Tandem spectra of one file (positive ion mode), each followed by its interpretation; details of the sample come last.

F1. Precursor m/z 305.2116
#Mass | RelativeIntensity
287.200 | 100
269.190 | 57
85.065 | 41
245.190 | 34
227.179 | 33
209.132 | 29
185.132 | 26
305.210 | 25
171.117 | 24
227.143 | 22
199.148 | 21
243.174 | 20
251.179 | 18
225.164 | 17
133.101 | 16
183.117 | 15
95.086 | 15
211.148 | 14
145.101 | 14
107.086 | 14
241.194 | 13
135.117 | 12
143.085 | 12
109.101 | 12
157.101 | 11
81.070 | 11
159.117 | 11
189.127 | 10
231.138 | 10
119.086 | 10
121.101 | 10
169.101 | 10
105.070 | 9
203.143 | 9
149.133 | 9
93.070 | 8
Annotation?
Level 3: related to the [M+H-H2O]+ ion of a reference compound, CC(CCC(=O)O)C1CCC2C3CC(=O)C4CC(O)CCC4(C)C3CCC12C, with -C5H8 (-68.0626 Da). Ion formula C19H29O3+. The link is tentative. RT 6.6 min.
Fragment ions: 305.210 C19H29O3+ precursor; 287.200 C19H27O2+ (loss of H2O); 269.190 C19H25O+ (loss of 2 H2O); 251.179 C19H23+ (loss of 3 H2O); 243.174 C17H23O+ (loss of C2H6O2); 241.194 C18H25+ (loss of CH2O2 + H2O); 227.179 C17H23+ (loss of C2H6O3); 227.143 C16H19O+ (loss of C3H10O2); 225.164 C17H21+ (loss of C2H8O3); 211.148 C16H19+ (loss of C3H10O3); 203.143 C14H19O+ (loss of C5H10O2); 199.148 C15H19+ (loss of C4H10O3); 185.132 C14H17+ (loss of C5H12O3); 171.117 C13H15+ (loss of C6H14O3); 159.117 C12H15+ (loss of C7H14O3); 157.101 C12H13+ (loss of C7H16O3); 149.133 C11H17+ (loss of C8H12O3); 145.101 C11H13+ (loss of C8H16O3); 143.085 C11H11+ (loss of C8H18O3); 135.117 C10H15+ (loss of C9H14O3); 133.101 C10H13+ (loss of C9H16O3); 121.101 C9H13+ (loss of C10H16O3); 119.086 C9H11+ (loss of C10H18O3); 109.101 C8H13+ (loss of C11H16O3); 107.086 C8H11+ (loss of C11H18O3); 105.070 C8H9+; 95.086 C7H11+; 93.070 C7H9+; 81.070 C6H9+

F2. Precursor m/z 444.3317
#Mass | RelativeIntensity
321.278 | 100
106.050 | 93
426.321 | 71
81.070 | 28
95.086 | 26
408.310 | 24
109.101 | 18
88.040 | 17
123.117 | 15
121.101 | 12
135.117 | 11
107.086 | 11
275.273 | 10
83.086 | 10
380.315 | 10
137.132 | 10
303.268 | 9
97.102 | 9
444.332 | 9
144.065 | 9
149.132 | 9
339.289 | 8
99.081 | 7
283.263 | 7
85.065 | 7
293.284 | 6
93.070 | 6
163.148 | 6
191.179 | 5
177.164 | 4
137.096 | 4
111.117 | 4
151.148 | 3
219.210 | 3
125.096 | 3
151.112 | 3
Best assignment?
Level 3: related to FA 17:1 amide of serine, with +C4H8O2 (+88.0524 Da). Likely C24H45NO6, observed as [M+H]+. The scaffold is a hypothesis. RT 6.6 min.
Fragment ions: 444.332 C24H46NO6+ precursor; 426.321 C24H44NO5+ (loss of H2O); 380.315 C23H42NO3+ (loss of CH2O2 + H2O); 339.289 C21H39O3+ (loss of C3H7NO3); 321.278 C21H37O2+ (loss of C3H9NO4); 191.179 C14H23+; 177.164 C13H21+; 163.148 C12H19+; 151.148 C11H19+; 149.132 C11H17+; 137.132 C10H17+; 135.117 C10H15+; 125.096 C8H13O+; 123.117 C9H15+; 121.101 C9H13+; 111.117 C8H15+; 109.101 C8H13+; 107.086 C8H11+; 106.050 C3H8NO3+; 99.081 C6H11O+; 97.102 C7H13+; 95.086 C7H11+; 93.070 C7H9+; 88.040 C3H6NO2+; 83.086 C6H11+; 81.070 C6H9+

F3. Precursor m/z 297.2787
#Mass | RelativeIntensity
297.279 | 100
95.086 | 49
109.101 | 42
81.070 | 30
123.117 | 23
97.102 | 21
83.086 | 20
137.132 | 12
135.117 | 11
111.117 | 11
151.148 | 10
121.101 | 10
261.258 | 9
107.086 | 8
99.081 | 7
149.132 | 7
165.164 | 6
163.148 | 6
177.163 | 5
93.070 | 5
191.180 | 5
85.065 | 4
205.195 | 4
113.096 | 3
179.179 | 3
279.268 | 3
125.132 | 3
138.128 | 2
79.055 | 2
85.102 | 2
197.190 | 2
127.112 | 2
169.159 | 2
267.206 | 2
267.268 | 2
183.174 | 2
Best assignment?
Ion C19H37O2+, likely [M+H]+ of C19H36O2; structure open. Confidence 0.83. RT 6.7 min.
Fragment ions: 297.279 C19H37O2+ precursor; 279.268 C19H35O+ (loss of H2O); 267.268 C18H35O+ (loss of CH2O); 261.258 C19H33+ (loss of 2 H2O); 197.190 C13H25O+ (loss of C6H12O); 179.179 C13H23+ (loss of C6H14O2); 169.159 C11H21O+ (loss of C8H16O); 165.164 C12H21+ (loss of C7H16O2); 163.148 C12H19+ (loss of C7H18O2); 151.148 C11H19+ (loss of C8H18O2); 149.132 C11H17+ (loss of C8H20O2); 137.132 C10H17+ (loss of C9H20O2); 135.117 C10H15+ (loss of C9H22O2); 127.112 C8H15O+ (loss of C11H22O); 125.132 C9H17+ (loss of C10H20O2); 123.117 C9H15+ (loss of C10H22O2); 121.101 C9H13+ (loss of C10H24O2); 113.096 C7H13O+ (loss of C12H24O); 111.117 C8H15+ (loss of C11H22O2); 109.101 C8H13+ (loss of C11H24O2); 107.086 C8H11+ (loss of C11H26O2); 99.081 C6H11O+ (loss of C13H26O); 97.102 C7H13+; 95.086 C7H11+; 93.070 C7H9+; 85.102 C6H13+; 85.065 C5H9O+; 83.086 C6H11+; 81.070 C6H9+; 79.055 C6H7+

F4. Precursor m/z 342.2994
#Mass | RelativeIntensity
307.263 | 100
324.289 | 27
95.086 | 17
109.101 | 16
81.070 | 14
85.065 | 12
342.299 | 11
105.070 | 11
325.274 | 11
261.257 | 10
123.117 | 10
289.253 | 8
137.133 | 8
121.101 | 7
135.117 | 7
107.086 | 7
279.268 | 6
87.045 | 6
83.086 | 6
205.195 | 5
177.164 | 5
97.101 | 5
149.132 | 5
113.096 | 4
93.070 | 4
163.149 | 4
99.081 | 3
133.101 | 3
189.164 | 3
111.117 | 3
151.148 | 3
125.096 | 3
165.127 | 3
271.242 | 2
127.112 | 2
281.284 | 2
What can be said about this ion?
Ion formula C20H40NO3+; adduct and structure open. Confidence 0.99. RT 6.6 min.
Fragment ions: 342.299 C20H40NO3+ precursor; 325.274 C20H37O3+ (loss of NH3); 324.289 C20H38NO2+ (loss of H2O); 307.263 C20H35O2+ (loss of H2O + NH3); 289.253 C20H33O+ (loss of 2 H2O + NH3); 279.268 C19H35O+ (loss of CH5NO2); 261.257 C19H33+ (loss of CH7NO3); 177.164 C13H21+ (loss of C7H19NO3); 149.132 C11H17+ (loss of C9H23NO3); 137.133 C10H17+; 135.117 C10H15+; 123.117 C9H15+; 121.101 C9H13+; 113.096 C7H13O+; 109.101 C8H13+; 107.086 C8H11+; 105.070 C8H9+; 97.101 C7H13+; 95.086 C7H11+; 87.045 C4H7O2+; 85.065 C5H9O+; 83.086 C6H11+; 81.070 C6H9+

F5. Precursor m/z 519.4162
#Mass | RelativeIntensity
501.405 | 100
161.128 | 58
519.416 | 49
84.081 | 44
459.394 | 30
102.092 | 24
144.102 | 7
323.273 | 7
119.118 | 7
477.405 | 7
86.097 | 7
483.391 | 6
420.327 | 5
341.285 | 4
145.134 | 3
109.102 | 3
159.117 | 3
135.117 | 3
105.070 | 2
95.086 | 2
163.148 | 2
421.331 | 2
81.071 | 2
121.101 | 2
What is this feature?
Ion C31H55N2O4+, likely [M+H]+ of C31H54N2O4; structure open. Confidence 0.84. RT 6.6 min.
Fragment ions: 519.416 C31H55N2O4+ precursor; 501.405 C31H53N2O3+ (loss of H2O); 477.405 C29H53N2O3+ (loss of C2H2O); 459.394 C29H51N2O2+ (loss of C2H4O2); 420.327 C29H42NO+ (loss of C2H13NO3); 161.128 C7H17N2O2+; 144.102 C7H14NO2+; 119.118 C5H15N2O+; 102.092 C5H12NO+; 86.097 C5H12N+; 84.081 C5H10N+

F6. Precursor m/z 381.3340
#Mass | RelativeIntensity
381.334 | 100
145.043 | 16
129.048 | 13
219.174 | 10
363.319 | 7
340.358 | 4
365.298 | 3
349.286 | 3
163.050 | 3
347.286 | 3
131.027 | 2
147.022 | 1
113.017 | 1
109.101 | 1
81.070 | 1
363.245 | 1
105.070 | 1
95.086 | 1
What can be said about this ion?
Unknown. RT 6.6 min.

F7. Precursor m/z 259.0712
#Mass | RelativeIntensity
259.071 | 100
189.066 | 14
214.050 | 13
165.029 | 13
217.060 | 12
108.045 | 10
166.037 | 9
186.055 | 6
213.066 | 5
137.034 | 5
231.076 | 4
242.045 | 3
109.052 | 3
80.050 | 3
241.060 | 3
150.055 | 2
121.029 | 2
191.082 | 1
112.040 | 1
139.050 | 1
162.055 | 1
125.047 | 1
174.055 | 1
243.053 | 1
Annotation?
Ion formula C13H11N2O4+; adduct and structure open. Confidence 1.00. RT 6.6 min.
Fragment ions: 259.071 C13H11N2O4+ precursor; 242.045 C13H8NO4+ (loss of NH3); 241.060 C13H9N2O3+ (loss of H2O); 231.076 C12H11N2O3+ (loss of CO); 217.060 C11H9N2O3+ (loss of C2H2O); 214.050 C12H8NO3+ (loss of CH3NO); 213.066 C12H9N2O2+ (loss of CH2O2); 189.066 C10H9N2O2+ (loss of C3H2O2); 186.055 C11H8NO2+ (loss of C2H3NO2); 174.055 C10H8NO2+ (loss of C3H3NO2); 166.037 C7H6N2O3+•; 165.029 C7H5N2O3+ (loss of C6H6O); 162.055 C9H8NO2+ (loss of C4H3NO2); 150.055 C8H8NO2+ (loss of C5H3NO2); 139.050 C6H7N2O2+ (loss of C7H4O2); 137.034 C6H5N2O2+ (loss of C7H6O2); 121.029 C7H5O2+ (loss of C6H6N2O2); 112.040 C5H6NO2+ (loss of C8H5NO2); 109.052 C6H7NO+•; 108.045 C6H6NO+ (loss of C7H5NO3); 80.050 C5H6N+ (loss of C8H5NO4)

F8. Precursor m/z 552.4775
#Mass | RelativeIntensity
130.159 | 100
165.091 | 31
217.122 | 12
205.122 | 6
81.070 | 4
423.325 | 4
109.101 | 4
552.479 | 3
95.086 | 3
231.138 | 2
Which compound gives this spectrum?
Best ion formula, uncertain: C37H62NO2+. Confidence 0.59. RT 6.7 min.
Fragment ions: 552.479 C37H62NO2+ precursor; 217.122 C14H17O2+; 205.122 C13H17O2+; 165.091 C10H13O2+; 130.159 C8H20N+

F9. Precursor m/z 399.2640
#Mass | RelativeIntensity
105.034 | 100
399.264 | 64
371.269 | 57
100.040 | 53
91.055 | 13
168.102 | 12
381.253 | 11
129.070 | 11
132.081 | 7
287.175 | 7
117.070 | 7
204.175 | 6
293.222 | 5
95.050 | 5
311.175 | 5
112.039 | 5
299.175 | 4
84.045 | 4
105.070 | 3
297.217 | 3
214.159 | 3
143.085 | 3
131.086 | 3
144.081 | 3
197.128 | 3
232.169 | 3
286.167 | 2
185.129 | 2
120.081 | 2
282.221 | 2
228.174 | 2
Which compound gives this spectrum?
Ion formula C24H35N2O3+; adduct and structure open. Confidence 0.99. RT 6.6 min.
Fragment ions: 399.264 C24H35N2O3+ precursor; 381.253 C24H33N2O2+ (loss of H2O); 371.269 C23H35N2O2+ (loss of CO); 311.175 C19H23N2O2+ (loss of C5H12O); 299.175 C18H23N2O2+ (loss of C6H12O); 293.222 C17H29N2O2+ (loss of C7H6O); 287.175 C17H23N2O2+ (loss of C7H12O); 204.175 C14H22N+ (loss of C10H13NO3); 168.102 C9H14NO2+; 132.081 C9H10N+; 129.070 C10H9+; 117.070 C9H9+; 112.039 C5H6NO2+; 105.034 C7H5O+; 100.040 C4H6NO2+; 95.050 C6H7O+; 91.055 C7H7+

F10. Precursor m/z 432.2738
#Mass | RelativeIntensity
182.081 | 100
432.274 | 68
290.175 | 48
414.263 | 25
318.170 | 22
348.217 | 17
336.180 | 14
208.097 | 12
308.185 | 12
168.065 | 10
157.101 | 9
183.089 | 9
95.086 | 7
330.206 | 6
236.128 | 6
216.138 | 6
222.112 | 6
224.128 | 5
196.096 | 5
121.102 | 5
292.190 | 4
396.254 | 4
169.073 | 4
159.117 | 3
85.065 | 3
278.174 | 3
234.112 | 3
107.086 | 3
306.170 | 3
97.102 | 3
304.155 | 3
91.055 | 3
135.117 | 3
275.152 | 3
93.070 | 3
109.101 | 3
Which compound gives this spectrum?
Ion C25H38NO5+, likely [M+H]+ of C25H37NO5; structure open. Confidence 0.94. RT 6.6 min.
Fragment ions: 432.274 C25H38NO5+ precursor; 414.263 C25H36NO4+ (loss of H2O); 348.217 C20H30NO4+ (loss of C5H8O); 336.180 C18H26NO5+ (loss of C7H12); 330.206 C20H28NO3+ (loss of C5H10O2); 318.170 C18H24NO4+ (loss of C7H14O); 308.185 C17H26NO4+ (loss of C8H12O); 292.190 C17H26NO3+ (loss of C8H12O2); 290.175 C17H24NO3+ (loss of C8H14O2); 236.128 C13H18NO3+ (loss of C12H20O2); 224.128 C12H18NO3+; 222.112 C12H16NO3+; 216.138 C14H18NO+; 208.097 C11H14NO3+; 196.096 C10H14NO3+; 182.081 C9H12NO3+; 168.065 C8H10NO3+; 157.101 C12H13+; 121.102 C9H13+; 95.086 C7H11+

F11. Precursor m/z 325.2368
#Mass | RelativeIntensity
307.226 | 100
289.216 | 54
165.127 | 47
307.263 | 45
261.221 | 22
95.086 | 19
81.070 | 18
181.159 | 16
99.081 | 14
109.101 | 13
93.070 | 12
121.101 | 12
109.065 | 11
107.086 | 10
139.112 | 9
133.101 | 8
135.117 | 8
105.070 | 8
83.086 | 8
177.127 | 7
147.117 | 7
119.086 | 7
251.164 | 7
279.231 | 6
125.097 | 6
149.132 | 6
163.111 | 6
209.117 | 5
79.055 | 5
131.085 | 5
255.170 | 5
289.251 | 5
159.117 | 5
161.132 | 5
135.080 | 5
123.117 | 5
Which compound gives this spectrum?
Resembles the [M+H]+ spectrum of FA 18:2;O (m/z 297.2424); the precursor differs by +CO. That gives C19H32O4 ([M+H]+). The link is tentative. RT 6.6 min.
Fragment ions: 307.226 C19H31O3+ (loss of H2O); 289.216 C19H29O2+ (loss of 2 H2O); 279.231 C18H31O2+ (loss of CH2O2); 261.221 C18H29O+ (loss of CH2O2 + H2O); 251.164 C15H23O3+ (loss of C4H10O); 181.159 C12H21O+ (loss of C7H12O3); 177.127 C12H17O+ (loss of C7H16O3); 165.127 C11H17O+ (loss of C8H16O3); 163.111 C11H15O+ (loss of C8H18O3); 161.132 C12H17+ (loss of C7H16O4); 159.117 C12H15+ (loss of C7H18O4); 149.132 C11H17+ (loss of C8H16O4); 147.117 C11H15+ (loss of C8H18O4); 139.112 C9H15O+ (loss of C10H18O3); 135.117 C10H15+ (loss of C9H18O4); 135.080 C9H11O+ (loss of C10H22O3); 133.101 C10H13+ (loss of C9H20O4); 131.085 C10H11+ (loss of C9H22O4); 125.097 C8H13O+; 123.117 C9H15+; 121.101 C9H13+; 119.086 C9H11+; 109.101 C8H13+; 109.065 C7H9O+; 107.086 C8H11+; 105.070 C8H9+; 99.081 C6H11O+; 95.086 C7H11+; 93.070 C7H9+; 83.086 C6H11+; 81.070 C6H9+; 79.055 C6H7+

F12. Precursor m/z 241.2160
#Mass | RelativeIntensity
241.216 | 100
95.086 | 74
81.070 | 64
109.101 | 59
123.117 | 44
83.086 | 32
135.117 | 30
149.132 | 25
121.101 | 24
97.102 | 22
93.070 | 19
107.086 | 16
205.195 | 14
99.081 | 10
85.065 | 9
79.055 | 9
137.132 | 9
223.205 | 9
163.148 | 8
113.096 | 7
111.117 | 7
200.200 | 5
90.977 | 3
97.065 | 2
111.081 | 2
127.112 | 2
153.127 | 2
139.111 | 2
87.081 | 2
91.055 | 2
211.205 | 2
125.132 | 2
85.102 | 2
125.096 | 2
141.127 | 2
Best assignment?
Ion formula C15H29O2+; adduct and structure open. Confidence 1.00. RT 6.7 min.
Fragment ions: 241.216 C15H29O2+ precursor; 223.205 C15H27O+ (loss of H2O); 205.195 C15H25+ (loss of 2 H2O); 163.148 C12H19+ (loss of C3H10O2); 137.132 C10H17+ (loss of C5H12O2); 123.117 C9H15+ (loss of C6H14O2); 121.101 C9H13+ (loss of C6H16O2); 113.096 C7H13O+ (loss of C8H16O); 111.117 C8H15+ (loss of C7H14O2); 109.101 C8H13+ (loss of C7H16O2); 107.086 C8H11+ (loss of C7H18O2); 99.081 C6H11O+ (loss of C9H18O); 97.102 C7H13+ (loss of C8H16O2); 95.086 C7H11+ (loss of C8H18O2); 93.070 C7H9+ (loss of C8H20O2); 85.065 C5H9O+ (loss of C10H20O); 83.086 C6H11+ (loss of C9H18O2); 81.070 C6H9+ (loss of C9H20O2); 79.055 C6H7+ (loss of C9H22O2)

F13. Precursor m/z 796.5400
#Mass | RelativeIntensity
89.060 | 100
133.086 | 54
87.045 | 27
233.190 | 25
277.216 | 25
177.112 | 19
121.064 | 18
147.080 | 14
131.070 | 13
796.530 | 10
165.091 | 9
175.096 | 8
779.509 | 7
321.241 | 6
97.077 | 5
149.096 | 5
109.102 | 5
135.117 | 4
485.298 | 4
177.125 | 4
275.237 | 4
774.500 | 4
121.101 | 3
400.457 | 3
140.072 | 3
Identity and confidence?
Ion C40H78NO14+, likely [M+NH4]+ of C40H74O14; structure open. Likely class: Benzene and substituted derivatives. Confidence 0.95. RT 6.7 min.
Fragment ions: 321.241 C20H33O3+; 277.216 C18H29O2+; 233.190 C16H25O+; 177.112 C8H17O4+; 175.096 C8H15O4+; 165.091 C10H13O2+; 149.096 C10H13O+; 147.080 C10H11O+; 135.117 C10H15+; 133.086 C6H13O3+; 131.070 C6H11O3+; 121.064 C8H9O+; 109.102 C8H13+; 89.060 C4H9O2+; 87.045 C4H7O2+
Possible structures for C40H74O14 [M+NH4]+ (probability): 48% Triton X-100.13, CC(C)(C)CC(C)(C)c1ccc(OCCOCCOCCOCCOCCOCCOCCOCCOCCOCCOCCOCCOCCO)cc1; 15% CCCCCCCCc1ccc(OCCOCCOCCOCCOCCOCCOCCOCCOCCOCCOCCOCCOCCO)cc1; 37% other

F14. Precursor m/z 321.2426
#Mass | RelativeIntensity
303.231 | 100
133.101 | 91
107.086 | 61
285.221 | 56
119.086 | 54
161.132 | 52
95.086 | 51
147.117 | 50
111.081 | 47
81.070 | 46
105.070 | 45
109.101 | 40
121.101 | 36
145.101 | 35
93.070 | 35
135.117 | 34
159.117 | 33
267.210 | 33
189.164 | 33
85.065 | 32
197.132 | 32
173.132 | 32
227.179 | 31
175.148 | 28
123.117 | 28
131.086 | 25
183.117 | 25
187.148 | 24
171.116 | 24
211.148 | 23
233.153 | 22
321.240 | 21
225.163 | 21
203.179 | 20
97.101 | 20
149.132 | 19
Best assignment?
Ion formula C20H33O3+; adduct and structure open. Likely class: Prenol lipids. Confidence 1.00. RT 6.7 min.
Fragment ions: 321.240 C20H33O3+ precursor; 303.231 C20H31O2+ (loss of H2O); 285.221 C20H29O+ (loss of 2 H2O); 267.210 C20H27+ (loss of 3 H2O); 233.153 C15H21O2+ (loss of C5H12O); 227.179 C17H23+ (loss of C3H10O3); 225.163 C17H21+ (loss of C3H12O3); 203.179 C15H23+ (loss of C5H10O3); 189.164 C14H21+ (loss of C6H12O3); 187.148 C14H19+ (loss of C6H14O3); 175.148 C13H19+ (loss of C7H14O3); 173.132 C13H17+ (loss of C7H16O3); 171.116 C13H15+ (loss of C7H18O3); 161.132 C12H17+ (loss of C8H16O3); 159.117 C12H15+ (loss of C8H18O3); 149.132 C11H17+ (loss of C9H16O3); 147.117 C11H15+ (loss of C9H18O3); 145.101 C11H13+ (loss of C9H20O3); 135.117 C10H15+ (loss of C10H18O3); 133.101 C10H13+ (loss of C10H20O3); 131.086 C10H11+ (loss of C10H22O3); 123.117 C9H15+ (loss of C11H18O3); 121.101 C9H13+; 119.086 C9H11+; 111.081 C7H11O+; 109.101 C8H13+; 107.086 C8H11+; 105.070 C8H9+; 97.101 C7H13+; 95.086 C7H11+; 93.070 C7H9+; 85.065 C5H9O+; 81.070 C6H9+

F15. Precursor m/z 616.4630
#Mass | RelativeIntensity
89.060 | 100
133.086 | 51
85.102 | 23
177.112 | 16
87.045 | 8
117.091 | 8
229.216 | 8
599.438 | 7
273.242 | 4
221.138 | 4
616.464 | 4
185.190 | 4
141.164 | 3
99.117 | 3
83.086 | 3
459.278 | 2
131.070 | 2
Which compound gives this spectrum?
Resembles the [M+NH4]+ spectrum of Polidocanol (CCCCCCCCCCCCOCCOCCOCCOCCOCCOCCOCCOCCOCCO, m/z 600.4681); the precursor differs by +O. Likely C30H62O11, observed as [M+NH4]+. Likely change: an extra oxygen (hydroxylated or oxidized form). The link is tentative. RT 6.6 min.
Fragment ions: 616.464 C30H66NO11+ precursor; 599.438 C30H63O11+ (loss of NH3); 273.242 C16H33O3+; 229.216 C14H29O2+; 221.138 C10H21O5+; 185.190 C12H25O+; 177.112 C8H17O4+; 133.086 C6H13O3+; 131.070 C6H11O3+; 117.091 C6H13O2+; 99.117 C7H15+; 89.060 C4H9O2+; 87.045 C4H7O2+; 85.102 C6H13+; 83.086 C6H11+

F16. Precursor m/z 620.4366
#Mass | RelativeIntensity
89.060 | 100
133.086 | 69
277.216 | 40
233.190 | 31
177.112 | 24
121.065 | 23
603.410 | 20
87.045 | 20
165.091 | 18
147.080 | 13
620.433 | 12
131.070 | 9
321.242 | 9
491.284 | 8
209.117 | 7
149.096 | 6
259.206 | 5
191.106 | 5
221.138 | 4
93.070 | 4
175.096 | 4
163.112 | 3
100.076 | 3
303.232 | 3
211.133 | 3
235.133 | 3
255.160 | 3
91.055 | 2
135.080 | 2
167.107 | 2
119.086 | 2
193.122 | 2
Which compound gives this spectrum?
Level 3: related to the [M+NH4]+ ion of Nonoxynol-9, CCCCCCCCCc1ccc(OCCOCCOCCOCCOCCOCCOCCOCCOCCO)cc1, with -CH2 (-14.0157 Da). Likely C32H58O10, observed as [M+NH4]+. Most simply one CH2 fewer (demethylated form or lower homolog), position undetermined. The link is tentative. RT 6.7 min.
Fragment ions: 620.433 C32H62NO10+ precursor; 603.410 C32H59O10+ (loss of NH3); 491.284 C24H43O10+ (loss of C8H19N); 321.242 C20H33O3+; 277.216 C18H29O2+; 259.206 C18H27O+; 233.190 C16H25O+; 221.138 C10H21O5+; 211.133 C12H19O3+; 209.117 C12H17O3+; 193.122 C12H17O2+; 191.106 C12H15O2+; 177.112 C8H17O4+; 175.096 C8H15O4+; 165.091 C10H13O2+; 163.112 C11H15O+; 149.096 C10H13O+; 147.080 C10H11O+; 135.080 C9H11O+; 133.086 C6H13O3+; 131.070 C6H11O3+; 121.065 C8H9O+; 119.086 C9H11+; 93.070 C7H9+; 91.055 C7H7+; 89.060 C4H9O2+; 87.045 C4H7O2+

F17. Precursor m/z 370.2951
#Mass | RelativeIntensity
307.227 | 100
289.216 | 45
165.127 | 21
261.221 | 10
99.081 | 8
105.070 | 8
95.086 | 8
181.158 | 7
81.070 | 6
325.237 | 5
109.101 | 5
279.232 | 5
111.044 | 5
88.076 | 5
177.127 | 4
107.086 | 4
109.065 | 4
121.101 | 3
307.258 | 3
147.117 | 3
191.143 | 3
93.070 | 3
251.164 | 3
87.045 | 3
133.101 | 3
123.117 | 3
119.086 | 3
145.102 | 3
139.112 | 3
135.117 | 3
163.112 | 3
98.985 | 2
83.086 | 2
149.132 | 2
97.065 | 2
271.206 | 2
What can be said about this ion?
Ion formula C21H40NO4+; adduct and structure open. Confidence 0.99. RT 6.6 min.
Fragment ions: 325.237 C19H33O4+ (loss of C2H7N); 307.227 C19H31O3+ (loss of C2H9NO); 289.216 C19H29O2+ (loss of C2H11NO2); 279.232 C18H31O2+ (loss of C3H9NO2); 261.221 C18H29O+ (loss of C3H11NO3); 181.158 C12H21O+ (loss of C9H19NO3); 177.127 C12H17O+ (loss of C9H23NO3); 165.127 C11H17O+; 111.044 C6H7O2+; 109.101 C8H13+; 107.086 C8H11+; 105.070 C8H9+; 99.081 C6H11O+; 95.086 C7H11+; 81.070 C6H9+

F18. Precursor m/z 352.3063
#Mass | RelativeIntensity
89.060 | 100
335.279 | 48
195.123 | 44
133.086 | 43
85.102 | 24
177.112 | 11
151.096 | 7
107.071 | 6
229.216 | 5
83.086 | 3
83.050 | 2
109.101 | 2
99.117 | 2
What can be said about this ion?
Ion C18H42NO5+, likely [M+NH4]+ of C18H38O5; structure open. Likely class: Organooxygen compounds. Confidence 0.99. RT 6.7 min.
Fragment ions: 335.279 C18H39O5+ (loss of NH3); 195.123 C8H19O5+ (loss of C10H23N); 151.096 C6H15O4+; 107.071 C4H11O3+; 85.102 C6H13+
Possible structures for C18H38O5 [M+NH4]+ (probability): 37% 2-[2-[2-(2-decoxyethoxy)ethoxy]ethoxy]ethanol, CCCCCCCCCCOCCOCCOCCOCCO; 5% 2-[2-[2-[2-(8-methylnonoxy)ethoxy]ethoxy]ethoxy]ethanol, CC(C)CCCCCCCOCCOCCOCCOCCO; 58% other

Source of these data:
Organisms in the study include: Streptomyces, Micromonospora, Actinomadura, Verrucosispora
Mass spectrometer: Q Exactive
Method: Q Exactive, C18, positive mode
Extract: ethyl acetate
Material: bacterial culture crude extract
Medium: medium A1
Time: 7 days
Strain: PTE-024
Dataset: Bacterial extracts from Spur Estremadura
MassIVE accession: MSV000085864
